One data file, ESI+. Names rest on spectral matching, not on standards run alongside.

{"id": "F1", "charge": "1+", "parent_mz": 205.0975, "mz": [118.065, 132.081, 144.081, 146.060, 147.064, 159.092, 170.060, 188.071, 189.074], "intensity": [81, 46, 113, 828, 81, 85, 41, 1000, 126], "assignment": ["C8H8N+", "C9H10N+", "C10H10N+", "C9H8NO+", "", "C10H11N2+", "C11H8NO+", "C11H10NO2+", ""]}
-> C11H12N2O2, seen as [M+H]+. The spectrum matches Tryptophan, NC(Cc1c[nH]c2ccccc12)C(=O)O (MSI level 2). Alternative with the same formula: O=C(O)CNCc1c[nH]c2ccccc12. (Organoheterocyclic compounds / Indoles and derivatives). RT = 65 s

{"id": "F2", "charge": "1+", "parent_mz": 267.1341, "mz": [56.050, 58.066, 72.081, 74.060, 81.034, 96.044, 97.065, 99.044, 113.060, 120.081, 121.084, 126.055, 135.080, 144.102, 153.041, 158.097, 161.038, 163.075, 166.086, 167.090, 193.018, 209.129, 217.008, 221.129, 230.180, 249.123, 250.143, 267.135], "intensity": [87, 89, 80, 1000, 82, 326, 88, 67, 55, 373, 56, 46, 45, 107, 70, 58, 94, 67, 643, 66, 56, 47, 45, 103, 48, 48, 49, 558], "assignment": ["C3H6N+", "C3H8N+", "C4H10N+", "C3H8NO+", "", "", "", "", "", "C8H10N+", "", "", "", "", "", "C11H12N+", "", "", "C9H12NO2+", "", "", "", "", "C12H17N2O2+", "", "C13H17N2O3+", "", "precursor"]}
-> Formula C13H18N2O4, ion [M+H]+. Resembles H-Thr-Phe-OH (CC(O)C(N)C(=O)NC(Cc1ccccc1)C(=O)O) but not peak for peak; possibly an isomer. RT = 66 s

{"id": "F3", "charge": "1+", "parent_mz": 195.0656, "mz": [73.029, 89.060, 91.054, 107.049, 109.959, 119.049, 125.060, 135.044, 136.076, 137.060, 138.063, 149.060, 153.055, 154.086, 167.070, 177.055, 178.086, 195.066], "intensity": [22, 38, 46, 26, 26, 42, 64, 32, 25, 1000, 25, 99, 133, 143, 24, 164, 25, 424], "assignment": ["", "", "C7H7+", "", "", "C8H7O+", "C7H9O2+", "", "", "C8H9O2+", "", "C9H9O2+", "C8H9O3+", "", "", "C10H9O3+", "", "precursor"]}
-> Ion C10H11O4+, likely [M+H]+ of C10H10O4; structure open. Confidence 0.85. RT = 68 s

{"id": "F4", "charge": "1+", "parent_mz": 363.2128, "mz": [69.034, 72.081, 81.034, 86.097, 96.045, 132.102, 135.081, 150.092, 152.107, 164.107, 165.111, 166.123, 168.102, 182.118, 186.113, 196.097, 200.128, 201.132, 210.113, 231.171, 241.155, 263.175, 281.186, 290.144, 309.181, 310.184, 327.191, 345.203], "intensity": [30, 73, 42, 201, 52, 75, 32, 165, 51, 308, 36, 99, 52, 42, 160, 40, 225, 36, 29, 36, 59, 136, 75, 29, 1000, 211, 76, 92], "assignment": ["", "C4H10N+", "C5H5O+", "C5H12N+", "C5H6NO+", "C6H14NO2+", "", "C9H12NO+", "C9H14NO+", "C10H14NO+", "", "C10H16NO+", "C9H14NO2+", "C10H16NO2+", "C9H16NO3+", "C10H14NO3+", "C10H18NO3+", "", "", "", "C12H21N2O3+", "C15H23N2O2+", "C15H25N2O3+", "", "C16H25N2O4+", "", "C16H27N2O5+", "C16H29N2O6+"]}
-> Ion C16H31N2O7+, likely [M+H]+ of C16H30N2O7; structure open. Confidence 0.97. RT = 69 s

{"id": "F5", "charge": "1+", "parent_mz": 212.0919, "mz": [88.076, 93.070, 105.034, 107.049, 107.086, 109.065, 109.101, 124.039, 125.060, 135.081, 137.097, 138.055, 149.060, 149.096, 151.039, 153.091, 166.050, 166.086, 167.071, 167.083, 167.090, 177.091, 184.061, 193.930, 194.082, 195.066, 195.102, 212.092], "intensity": [44, 36, 29, 28, 56, 47, 33, 31, 46, 35, 28, 30, 105, 31, 33, 38, 60, 1000, 118, 27, 95, 34, 35, 49, 36, 39, 27, 122], "assignment": ["C4H10NO+", "", "", "", "C8H11+", "C7H9O+", "", "", "C7H9O2+", "", "", "", "C9H9O2+", "", "", "", "C8H8NO3+", "C9H12NO2+", "C9H11O3+", "", "", "", "", "", "", "", "", "precursor"]}
-> Ion C10H14NO4+, likely [M+H]+ of C10H13NO4; structure open. Confidence 1.00. RT = 72 s.
Chance of each structure for C10H13NO4 [M+H]+: methyldopa, CC(N)(Cc1ccc(O)c(O)c1)C(=O)O, p=17%; 2-amino-3-(2,5-dihydroxy-4-methylphenyl)propanoic acid, Cc1cc(O)c(CC(N)C(=O)O)cc1O, p=5%; 5-hydroxy-3-methyl-tyrosine, Cc1cc(CC(N)C(=O)O)cc(O)c1O, p=3%; other, p=75%

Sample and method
Organism: Homo sapiens
MS platform: Q Exactive
Study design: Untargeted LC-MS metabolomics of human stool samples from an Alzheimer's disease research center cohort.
Sample metadata: material: stool
Dataset: U19 Stanford ADRC Samples
